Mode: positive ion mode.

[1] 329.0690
69.0336	50	C4H5O+
73.0107	605	C3H5S+
101.0056	715	C4H5OS+
119.0162	999	C4H7O2S+
135.0916	187
137.0235	37
179.0342	34
179.0701	34
181.0321	42	C9H9O2S+
181.0497	132	C9H9O4+
191.0708	37
193.0498	264	C10H9O4+
195.0479	51	C10H11O2S+
199.0601	208	C9H11O5+
211.0601	105	C10H11O5+
219.0651	280	C12H11O4+
221.0629	31
223.0602	104	C11H11O5+
237.0758	816	C12H13O5+ (C2H4O2S lost)
238.0792	58
239.0394	31
239.0736	707	C12H15O3S+ (C2H2O4 lost)
240.0764	47
283.0634	236	C13H15O5S+ (CH2O2 lost)
289.0682	102
311.0583	260	C14H15O6S+ (H2O lost)
329.0687	841	C14H17O7S+ (precursor)
Composition C14H17O7S+; not identified further. Confidence 0.95. Elutes at 191 s.

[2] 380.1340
55.0182	212	C3H3O+
73.0285	318	C3H5O2+
101.0234	999	C4H5O3+
105.0699	105	C8H9+
131.0857	159	C10H11+
133.0649	276	C9H9O+
151.0751	114	C9H11O2+
158.0964	92	C11H12N+
159.0805	309	C11H11O+
161.0597	626	C10H9O2+
174.0913	137	C11H12NO+
176.0705	167	C10H10NO2+
177.0548	91	C10H9O3+
177.0906	110	C11H13O2+
178.0861	279	C10H12NO2+
179.0704	155	C10H11O3+
186.0915	164	C12H12NO+
187.0756	341	C12H11O2+
188.0845	171
189.0913	126	C12H13O2+
191.0576	235	C10H9NO3+•
192.0654	137	C10H10NO3+
202.0864	500	C12H12NO2+
203.0937	235	C12H13NO2+•
204.1017	144	C12H14NO2+
205.0878	129	C15H11N+•
208.0969	426	C11H14NO3+
220.0613	139	C11H10NO4+
220.0966	272	C12H14NO3+
221.1042	136	C12H15NO3+•
230.0809	103	C13H12NO3+
231.0888	173	C13H13NO3+•
248.0918	238	C13H14NO4+
249.0993	206	C13H15NO4+•
262.1074	198	C14H16NO4+
280.1178	97	C14H18NO5+
Composition C18H22NO8+; not identified further. Confidence 0.98. Elutes at 193 s.

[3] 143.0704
71.0492	46	C4H7O+ (C3H4O2 lost)
79.0543	123
81.0699	135
85.0284	181	C4H5O2+ (C3H6O lost)
97.0285	118
97.0648	999	C6H9O+ (CH2O2 lost)
98.0681	47
99.0441	274	C5H7O2+ (C2H4O lost)
115.0390	31
125.0234	245
125.0597	391	C7H9O2+ (H2O lost)
126.0268	39
143.0703	591	C7H11O3+ (precursor)
Level 3: related to the [M+H]+ ion of Phloroglucinol, Oc1cc(O)cc(O)c1, with +CH4 (+16.0313 Da). 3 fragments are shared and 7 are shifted. Likely C7H10O3, observed as [M+H]+. The scaffold is a hypothesis. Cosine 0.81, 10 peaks. Elutes at 199 s.

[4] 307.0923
97.0397	135	C4H5N2O+
131.0492	45	C9H7O+
139.0390	111	C7H7O3+
140.0425	35
149.0598	47	C9H9O2+
151.0752	27	C9H11O2+
163.0390	23	C9H7O3+
164.0703	26	C9H10NO2+
172.0755	18	C11H10NO+
177.0547	206	C10H9O3+
191.0700	38	C11H11O3+
192.0653	38	C10H10NO3+
193.0497	60	C10H9O4+
193.0733	32	C10H11NO3+•
195.0653	98	C10H11O4+
200.0707	82	C12H10NO2+
200.1465	21
201.0547	35	C12H9O3+
203.0817	36	C11H11N2O2+
217.0973	30	C12H13N2O2+ (C2H2O4 lost)
218.0812	189	C12H12NO3+ (C2H3NO3 lost)
219.0653	89	C12H11O4+ (C2H4N2O2 lost)
220.0492	17
221.0817	19	C12H13O4+ (C2H2N2O2 lost)
228.0656	169	C13H10NO3+ (CH5NO3 lost)
243.0774	23	C13H11N2O3+ (CH2O2 + H2O lost)
245.0921	217	C13H13N2O3+ (CH2O3 lost)
246.0757	117	C13H12NO4+ (CH3NO2 lost)
247.0598	90	C13H11O5+ (CH4N2O lost)
264.0867	48	C13H14NO5+ (HNCO lost)
271.0715	52	C14H11N2O4+ (2 H2O lost)
272.0540	18
274.0724	28
289.0826	79	C14H13N2O5+ (H2O lost)
290.0640	28
307.0924	999	C14H15N2O6+ (precursor)
Composition C14H15N2O6+; not identified further. Confidence 0.99. Elutes at 199 s.

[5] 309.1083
203.0704	95	C12H11O3+
220.0969	134	C12H14NO3+ (C2H3NO3 lost)
230.0812	999	C13H12NO3+ (CH5NO3 lost)
231.0847	77
247.1078	308	C13H15N2O3+ (CH2O3 lost)
248.0907	100
265.1184	54	C13H17N2O4+ (CO2 lost)
292.0812	63	C14H14NO6+ (NH3 lost)
309.1067	100	C14H17N2O6+ (precursor)
Composition C14H17N2O6+; not identified further. Confidence 1.00. Elutes at 211 s.

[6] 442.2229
93.0700	70	C7H9+
95.0856	40	C7H11+
111.0805	22	C7H11O+
121.0651	21	C8H9O+
124.0759	100	C7H10NO+
136.0758	34	C8H10NO+
139.0753	23	C8H11O2+
145.1015	25	C11H13+
148.0759	33	C9H10NO+
150.0914	23	C9H12NO+
152.0708	25	C8H10NO2+
165.0548	54	C9H9O3+
174.0910	26	C11H12NO+
176.0706	36	C10H10NO2+
184.0738	22
188.1068	25	C12H14NO+
200.1067	20	C13H14NO+
202.1227	20	C13H16NO+
214.1225	27	C14H16NO+
216.1028	20	C13H14NO2+
218.1539	62	C14H20NO+
221.0810	66	C12H13O4+
228.1387	52	C15H18NO+
229.1225	20	C15H17O2+
230.1179	26	C14H16NO2+
230.1536	20	C15H20NO+
240.1386	33	C16H18NO+
246.1491	111	C15H20NO2+
256.1333	61	C16H18NO2+
258.1491	54	C16H20NO2+
259.0580	62
261.0736	78
274.1441	455	C16H20NO3+
275.1479	59
276.1599	22	C16H22NO3+
442.2224	999	C25H32NO6+ (precursor)
Composition C25H32NO6+; not identified further. Confidence 0.96. Elutes at 213 s.

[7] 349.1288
69.0336	999	C4H5O+
72.0809	39
99.0441	64	C5H7O2+
111.0441	465	C6H7O2+
123.0441	36
125.0598	515	C7H9O2+
127.0390	245	C6H7O3+
137.0459	65
137.0597	80	C8H9O2+
139.0390	666	C7H7O3+
140.0427	34
151.0751	32
153.0544	44	C8H9O3+
155.0703	32
161.0597	34
165.0548	38
167.0703	474	C9H11O3+
179.0703	88	C10H11O3+
181.0496	43	C9H9O4+
183.1017	54	C10H15O3+
193.0860	332	C11H13O3+
205.0859	78	C12H13O3+
211.0965	902	C11H15O4+
212.1003	66
219.0651	35
221.0809	316	C12H13O4+
222.0848	36
223.0969	116	C12H15O4+
230.0814	65
237.0758	239	C12H13O5+
263.0915	330	C14H15O5+ (C4H6O2 lost)
264.0952	34
295.0488	106
305.1020	59	C16H17O6+ (C2H4O lost)
311.0446	33
313.0597	65
Ion C18H21O7+, likely [M+H]+ of C18H20O7; structure open. Confidence 0.96. Elutes at 215 s.

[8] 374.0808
69.0336	44	C4H5O+
95.0128	419	C5H3O2+
161.0600	44	C10H9O2+
170.0601	640
171.0636	35
183.1017	59
200.0528	80	C12H10NS+
214.0024	48
215.0819	43	C12H11N2O2+
219.0653	112	C12H11O4+
221.0808	132	C12H13O4+
228.0478	175	C13H10NOS+
256.0491	39
265.0549	112	C16H11NOS+•
271.0536	92	C14H11N2O2S+
289.0278	31
301.1542	31
317.0590	999	C15H13N2O4S+ (C2H3NO lost)
318.0622	100
328.0753	187	C16H14N3O3S+ (CH2O2 lost)
333.1311	123
374.0807	505	C17H16N3O5S+ (precursor)
Best ion formula, uncertain: C17H16N3O5S+. Confidence 0.51. Elutes at 215 s.

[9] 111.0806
53.0390	48	C4H5+ (C3H6O lost)
55.0182	189	C3H3O+ (C4H8 lost)
55.0546	379	C4H7+ (C3H4O lost)
57.0338	34	C3H5O+ (C4H6 lost)
67.0544	137	C5H7+ (C2H4O lost)
68.0496	31
69.0336	84	C4H5O+ (C3H6 lost)
69.0700	28	C5H9+ (C2H2O lost)
79.0543	14
81.0699	98	C6H9+ (CH2O lost)
83.0492	77	C5H7O+ (C2H4 lost)
83.0856	55	C6H11+ (CO lost)
87.0041	26
91.0543	233
93.0699	438	C7H9+ (H2O lost)
94.0732	24
95.0492	98	C6H7O+ (CH4 lost)
105.0447	19
111.0805	999	C7H11O+ (precursor)
Composition C7H11O+; not identified further. Confidence 1.00. Elutes at 216 s.

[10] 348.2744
56.0498	41	C3H6N+
67.0544	79	C5H7+
69.0700	67	C5H9+
74.0237	300	C2H4NO2+
81.0700	147	C6H9+
83.0855	57	C6H11+
93.0699	47	C7H9+
95.0856	161	C7H11+
97.1012	45	C7H13+
100.0393	33
107.0857	52	C8H11+
109.1013	126	C8H13+
119.0856	41	C9H11+
121.1013	84
123.1168	51	C9H15+
133.1012	54	C10H13+
135.1170	76	C10H15+
147.1171	39
149.1325	63	C11H17+
161.1328	34
231.2107	58	C17H27+
248.2374	526	C17H30N+
249.2416	48
265.2357	39
266.2481	463	C17H32NO+ (CH6O4 lost)
267.2514	55
283.2462	45
284.2588	70	C17H34NO2+ (CH2O2 + H2O lost)
294.2428	317	C18H32NO2+ (3 H2O lost)
295.2456	40
312.2534	999	C18H34NO3+ (2 H2O lost)
313.2565	118
329.2508	73
330.2637	538	C18H36NO4+ (H2O lost)
331.2673	59
348.2742	165	C18H38NO5+ (precursor)
Ion C18H38NO5+, likely [M+H]+ of C18H37NO5; structure open. Confidence 1.00. Elutes at 220 s.

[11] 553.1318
257.0421	823	C12H10NaO5+
258.0455	58
287.0526	367	C13H12NaO6+
291.0179	34
301.0683	67	C14H14NaO6+
309.0282	94
319.0787	999	C14H16NaO7+
320.0821	75
327.0388	32
507.0596	158
525.0707	109
Composition C26H26NaO12+; not identified further. Confidence 0.95. Elutes at 224 s.

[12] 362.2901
81.0700	220	C6H9+
83.0854	90	C6H11+
86.0601	111	C4H8NO+
88.0394	561	C3H6NO2+
93.0700	96	C7H9+
95.0856	209	C7H11+
107.0856	106	C8H11+
109.1012	175	C8H13+
119.0854	82	C9H11+
121.1013	165
133.1014	85	C10H13+
145.1013	109	C11H13+
147.1169	96	C11H15+
163.0733	110
187.1483	85	C14H19+
216.1018	84
221.1163	102
231.0648	154
262.2530	685	C18H32N+
277.0714	103
279.2514	258
280.2635	752	C18H34NO+ (CH6O4 lost)
281.2674	131
297.2617	188
298.2740	175	C18H36NO2+ (CH2O2 + H2O lost)
308.2584	493	C19H34NO2+ (3 H2O lost)
311.0430	97
321.0606	177
325.2561	108
326.2688	999	C19H36NO3+ (2 H2O lost)
327.1969	93
327.2720	121
343.2668	300
344.2792	802	C19H38NO4+ (H2O lost)
345.2069	91
362.2898	387	C19H40NO5+ (precursor)
Ion C19H40NO5+, likely [M+H]+ of C19H39NO5; structure open. Confidence 0.97. Elutes at 226 s.

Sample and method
Organism: Alternaria
Acquired on: Q Exactive
Method: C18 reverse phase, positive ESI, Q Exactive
Material: fungal culture extract
Extract: ethyl acetate
Time: 3 weeks
Project: Chemical and Genetic Fungal Diversity
